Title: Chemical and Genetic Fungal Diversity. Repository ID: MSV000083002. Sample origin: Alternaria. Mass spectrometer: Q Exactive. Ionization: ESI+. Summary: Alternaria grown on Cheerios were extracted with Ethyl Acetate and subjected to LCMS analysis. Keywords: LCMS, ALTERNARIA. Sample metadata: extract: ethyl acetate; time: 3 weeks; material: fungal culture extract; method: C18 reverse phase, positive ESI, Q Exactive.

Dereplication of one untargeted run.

{"title": 1, "prec_mz": 925.4397, "precursor_charge": "1+", "rt_sec": 536, "m_z": [925.4396, 109.0285, 99.0805, 71.0856, 127.0390, 865.4167, 169.0495, 809.3549, 81.0335, 97.0285, 139.0390, 307.1149, 749.3328, 866.4205, 483.2198, 651.2599, 110.0317, 111.0440, 465.2104, 810.3601, 367.1358, 591.2394, 693.2724, 377.1932, 191.0316, 100.0837, 805.3981, 219.0998], "h": [100, 39, 22, 21, 14, 10, 8, 7, 6, 5, 3, 3, 2, 2, 2, 2, 2, 2, 2, 2, 1, 1, 1, 1, 1, 1, 1, 1], "assignment": ["C44H70NaO19+ (precursor)", "C6H5O2+", "C6H11O+", "C5H11+", "C6H7O3+", "", "C8H9O4+", "C38H58NaO17+", "C5H5O+", "C5H5O2+", "C7H7O3+", "C14H20NaO6+", "", "", "C22H36NaO10+", "", "", "C6H7O2+", "C22H34NaO9+", "", "", "", "", "", "", "", "", ""]}
ID: Likely formula C44H70O19 ([M+Na]+, ion C44H70NaO19+).

{"title": 2, "prec_mz": 615.4982, "precursor_charge": "1+", "rt_sec": 536, "m_z": [81.0699, 95.0855, 67.0544, 335.2576, 109.1012, 93.0699, 121.1012, 337.2328, 107.0855, 261.2214, 135.1169, 123.1168, 337.2724, 79.0543, 69.0700, 149.1325, 83.0855, 119.0856, 133.1012, 105.0699, 55.0546, 147.1168, 131.0856, 311.1253, 91.0542, 161.1325, 145.1012, 173.1325], "h": [100, 87, 77, 50, 45, 41, 34, 32, 30, 29, 26, 26, 26, 24, 22, 19, 19, 18, 17, 16, 16, 15, 15, 15, 15, 14, 14, 14], "assignment": ["C6H9+", "C7H11+", "C5H7+", "C21H35O3+", "C8H13+", "C7H9+", "C9H13+", "", "C8H11+", "C18H29O+", "C10H15+", "C9H15+", "", "C6H7+", "C5H9+", "C11H17+", "C6H11+", "C9H11+", "C10H13+", "C8H9+", "C4H7+", "C11H15+", "C10H11+", "", "C7H7+", "C12H17+", "C11H13+", "C13H17+"]}
ID: Ion formula C39H67O5+; adduct and structure open. Likely class: Glycerolipids.

{"title": 3, "prec_mz": 427.3569, "precursor_charge": "1+", "rt_sec": 541, "m_z": [427.3575, 69.0700, 381.3150, 81.0700, 95.0856, 83.0855, 109.1012, 107.0856, 409.3474, 175.1119, 97.1012, 121.1012, 97.0648, 161.1325, 135.1169, 109.0649, 55.0546, 147.1168, 133.1012, 149.1325, 148.1119, 123.1169, 57.0702, 159.1168, 145.1012, 93.0699, 105.0700, 157.1012], "h": [100, 40, 22, 20, 19, 17, 13, 11, 11, 11, 11, 10, 10, 9, 9, 9, 8, 8, 8, 8, 8, 7, 7, 7, 7, 6, 6, 6], "assignment": ["C29H47O2+ (precursor)", "C5H9+", "C27H41O+ (loss of C2H6O)", "C6H9+", "C7H11+", "C6H11+", "C8H13+", "C8H11+", "C29H45O+ (loss of H2O)", "C12H15O+", "C7H13+", "C9H13+", "C6H9O+", "C12H17+", "C10H15+", "C7H9O+", "C4H7+", "C11H15+", "C10H13+", "C11H17+", "", "C9H15+", "C4H9+", "C12H15+", "C11H13+", "C7H9+", "C8H9+", "C12H13+"]}
ID: Likely formula C29H46O2 ([M+H]+, ion C29H47O2+).

{"title": 4, "prec_mz": 423.3253, "precursor_charge": "1+", "rt_sec": 543, "m_z": [165.0910, 81.0699, 95.0855, 423.3252, 109.1012, 149.1325, 205.1224, 123.1168, 69.0700, 135.1169, 107.0856, 121.1012, 93.0699, 166.0944, 137.1326, 83.0855, 191.1067, 231.1380, 203.1796, 163.1482, 149.0962, 267.1744, 67.0544, 147.1169, 179.1066, 177.0911, 213.1277, 203.1067], "h": [100, 33, 23, 21, 18, 17, 17, 13, 13, 9, 9, 9, 7, 7, 6, 6, 6, 6, 5, 5, 4, 4, 4, 4, 4, 4, 4, 4], "assignment": ["C10H13O2+", "C6H9+", "C7H11+", "C29H43O2+ (precursor)", "C8H13+", "C11H17+", "C13H17O2+", "C9H15+", "C5H9+", "C10H15+", "C8H11+", "C9H13+", "C7H9+", "", "C10H17+", "C6H11+", "C12H15O2+", "C15H19O2+", "C15H23+", "C12H19+", "C10H13O+", "C19H23O+", "C5H7+", "C11H15+", "C11H15O2+", "", "", ""]}
ID: Ion formula C29H43O2+; adduct and structure open.
Possible structures (probability): Vatiquinone, CC(C)=CCCC(C)=CCCC(C)=CCCC(C)(O)CCC1=C(C)C(=O)C(C)=C(C)C1=O as [M+H-H2O]+: 0.30; CC(C)=CCCC(C)=CC=CC(C)=CCCC1(C)CCc2c(C)c(O)c(C)c(C)c2O1 as [M+H]+: 0.10; something else: 0.60

{"title": 5, "prec_mz": 552.5468, "precursor_charge": "1+", "rt_sec": 545, "m_z": [170.1540, 552.5471, 366.3728, 171.1574, 113.0962, 184.1698, 156.1384, 535.5222, 72.0808, 241.2277, 534.5377], "h": [100, 97, 8, 6, 4, 4, 3, 3, 3, 2, 2], "assignment": ["C10H20NO+", "C34H70N3O2+ (precursor)", "C24H48NO+", "", "C7H13O+", "", "", "", "", "", ""]}
ID: Likely formula C34H69N3O2 ([M+H]+, ion C34H70N3O2+). Likely class: Fatty Acyls.
Possible structures for C34H69N3O2 [M+H]+ (probability): CCCCCCCCCCCCCCCCCCCC(=O)NCCCCNCCCNC(=O)CCCCCC (in silico): 0.12; something else: 0.88

{"title": 6, "prec_mz": 582.4153, "precursor_charge": "1+", "rt_sec": 545, "m_z": [294.2791, 582.4154, 86.0601, 95.0856, 81.0699, 69.0700, 288.1593, 109.1012, 83.0856, 133.1012, 105.0700, 276.2686, 147.1169, 259.2423, 97.1013, 79.0543, 93.0699, 295.2826, 119.0856, 67.0544, 264.2687, 107.0855, 91.0542, 57.0702, 55.0546, 135.1169, 121.1012, 149.1326], "h": [100, 55, 53, 26, 23, 22, 16, 15, 15, 14, 13, 12, 12, 12, 12, 11, 11, 11, 11, 11, 10, 9, 9, 8, 8, 8, 8, 8], "assignment": ["C19H36NO+", "C36H56NO5+ (precursor)", "C4H8NO+", "C7H11+", "C6H9+", "C5H9+", "C17H22NO3+", "C8H13+", "C6H11+", "C10H13+", "C8H9+", "C19H34N+", "C11H15+", "C19H31+", "C7H13+", "C6H7+", "C7H9+", "", "C9H11+", "C5H7+", "C18H34N+", "C8H11+", "C7H7+", "C4H9+", "C4H7+", "C10H15+", "C9H13+", "C11H17+"]}
ID: Ion formula probably C36H56NO5+.

{"title": 7, "prec_mz": 262.1802, "precursor_charge": "1+", "rt_sec": 547, "m_z": [262.1800, 124.0393, 81.0699, 95.0856, 147.1170, 138.0550, 149.1325, 93.0699, 151.0754, 121.1012, 107.0856, 166.0857, 133.1013, 135.1169, 192.1019, 245.1538, 109.1013, 67.0544, 245.2265, 79.0543, 105.0699, 95.0492, 203.1068, 97.0284, 165.0910, 161.1324, 163.1483, 99.0441], "h": [100, 9, 7, 5, 4, 4, 3, 3, 3, 3, 3, 3, 3, 3, 3, 3, 3, 3, 2, 2, 2, 2, 2, 2, 2, 2, 2, 2], "assignment": ["C16H24NO2+ (precursor)", "C6H6NO2+", "C6H9+", "C7H11+", "C11H15+", "C7H8NO2+", "C11H17+", "C7H9+", "C9H11O2+", "C9H13+", "C8H11+", "C9H12NO2+ (loss of C7H12)", "C10H13+", "C10H15+", "C11H14NO2+ (loss of C5H10)", "C16H21O2+ (loss of NH3)", "C8H13+", "C5H7+", "", "C6H7+", "C8H9+", "C6H7O+", "C13H15O2+ (loss of C3H9N)", "C5H5O2+", "C10H13O2+ (loss of C6H11N)", "C12H17+", "C12H19+ (loss of C4H5NO2)", "C5H7O2+"]}
ID: Ion formula C16H24NO2+; adduct and structure open.

{"title": 8, "prec_mz": 353.2683, "precursor_charge": "1+", "rt_sec": 548, "m_z": [261.2215, 88.0758, 81.0699, 312.3261, 95.0856, 109.1013, 67.0544, 243.2108, 121.1012, 135.1169, 93.0699, 107.0856, 149.1326, 353.2699, 123.1169, 173.1326, 163.1482, 159.1169, 161.1326, 131.0857, 145.1012, 147.1169, 187.1482, 119.0856, 137.0963, 262.2246, 133.1014, 69.0700], "h": [100, 61, 55, 54, 53, 35, 33, 33, 32, 32, 29, 28, 26, 23, 22, 21, 19, 16, 15, 15, 14, 14, 14, 14, 13, 13, 13, 12], "assignment": ["C18H29O+ (loss of C3H8O3)", "", "C6H9+", "", "C7H11+", "C8H13+", "C5H7+", "C18H27+", "C9H13+", "C10H15+", "C7H9+", "C8H11+", "C11H17+", "C21H37O4+ (precursor)", "C9H15+", "C13H17+", "C12H19+", "C12H15+", "C12H17+", "C10H11+", "C11H13+", "C11H15+", "C14H19+", "C9H11+", "C9H13O+", "", "C10H13+", "C5H9+"]}
ID: Ion formula C21H37O4+; adduct and structure open.

{"title": 9, "prec_mz": 337.2735, "precursor_charge": "1+", "rt_sec": 551, "m_z": [337.2737, 81.0699, 95.0856, 69.0700, 231.9548, 67.0544, 83.0855, 109.1012, 97.1012, 55.0546, 315.0650, 57.0338, 240.9921, 57.0702, 93.0700, 229.9594, 121.1012, 107.0855, 123.1168, 297.0540, 135.1169, 240.9670, 79.0543, 314.0718, 230.9628, 71.0857, 147.1168, 133.1013], "h": [100, 61, 58, 44, 44, 42, 36, 28, 27, 21, 20, 17, 16, 15, 15, 15, 14, 14, 14, 14, 13, 11, 10, 10, 10, 10, 10, 10], "assignment": ["C21H37O3+ (precursor)", "C6H9+", "C7H11+", "C5H9+", "", "C5H7+", "C6H11+", "C8H13+", "C7H13+", "C4H7+", "", "C3H5O+", "", "C4H9+", "C7H9+", "", "C9H13+", "C8H11+", "C9H15+", "", "C10H15+", "", "C6H7+", "", "", "C5H11+", "C11H15+", "C10H13+"]}
ID: Ion formula C21H37O3+; adduct and structure open.

{"title": 10, "prec_mz": 321.3148, "precursor_charge": "1+", "rt_sec": 555, "m_z": [321.3149, 83.0855, 97.1012, 69.0700, 95.0855, 81.0699, 109.1012, 303.3045, 111.1168, 57.0702, 135.1168, 67.0544, 55.0546, 121.1012, 123.1168, 71.0856, 149.1325, 85.1012, 137.1325, 107.0855, 93.0699, 125.1325, 163.1481, 111.0805, 85.0648, 99.0805, 97.0649, 151.1481], "h": [100, 44, 42, 42, 38, 33, 25, 23, 21, 18, 16, 15, 14, 14, 14, 12, 10, 7, 7, 7, 7, 6, 5, 4, 4, 4, 3, 3], "assignment": ["C22H41O+ (precursor)", "C6H11+", "C7H13+", "C5H9+", "C7H11+", "C6H9+", "C8H13+", "C22H39+ (loss of H2O)", "C8H15+", "C4H9+", "C10H15+", "C5H7+", "C4H7+", "C9H13+", "C9H15+", "C5H11+", "C11H17+", "C6H13+", "C10H17+", "C8H11+", "C7H9+", "C9H17+", "C12H19+", "C7H11O+", "C5H9O+", "C6H11O+", "C6H9O+", "C11H19+"]}
ID: Ion formula C22H41O+; adduct and structure open.

{"title": 11, "prec_mz": 557.4561, "precursor_charge": "1+", "rt_sec": 555, "m_z": [81.0699, 95.0856, 67.0544, 109.1012, 123.1168, 279.2319, 557.4565, 111.0441, 147.1169, 277.1801, 137.1326, 69.0700, 121.1012, 93.0699, 105.0699, 107.0855, 83.0855, 135.1169, 133.1012, 119.0856, 173.1326, 149.1325, 97.1012, 161.1325, 55.0546, 131.0855, 165.1275, 187.1483], "h": [100, 86, 65, 61, 46, 41, 40, 31, 30, 23, 19, 14, 14, 12, 12, 12, 11, 11, 11, 10, 10, 10, 9, 9, 8, 8, 8, 7], "assignment": ["C6H9+", "C7H11+", "C5H7+", "C8H13+", "C9H15+", "C18H31O2+", "C36H61O4+ (precursor)", "C6H7O2+", "C11H15+", "C17H25O3+", "C10H17+", "C5H9+", "C9H13+", "C7H9+", "C8H9+", "C8H11+", "C6H11+", "C10H15+", "C10H13+", "C9H11+", "C13H17+", "C11H17+", "C7H13+", "C12H17+", "C4H7+", "C10H11+", "C11H17O+", "C14H19+"]}
ID: Ion formula C36H61O4+; adduct and structure open.

{"title": 12, "prec_mz": 620.5245, "precursor_charge": "1+", "rt_sec": 556, "m_z": [306.2792, 95.0856, 279.2322, 81.0700, 109.1012, 67.0544, 123.1170, 62.0603, 83.0856, 69.0701, 137.1326, 121.1013, 97.1014, 620.5320, 324.2902, 93.0700, 57.0702, 107.0857, 135.1169, 307.2830, 133.1013, 149.1328, 261.2203, 147.1171, 322.2749, 601.5195, 602.5273, 55.0547], "h": [100, 79, 78, 75, 55, 41, 38, 24, 21, 20, 20, 19, 17, 16, 15, 15, 13, 13, 13, 12, 12, 12, 11, 11, 11, 11, 11, 10], "assignment": ["C20H36NO+", "C7H11+", "C18H31O2+", "C6H9+", "C8H13+", "C5H7+", "C9H15+", "C2H8NO+", "C6H11+", "C5H9+", "C10H17+", "C9H13+", "C7H13+", "C38H70NO5+ (precursor)", "C20H38NO2+", "C7H9+", "C4H9+", "C8H11+", "C10H15+", "", "C10H13+", "C11H17+", "", "C11H15+", "C20H36NO2+", "", "", "C4H7+"]}
ID: Ion formula probably C38H70NO5+.
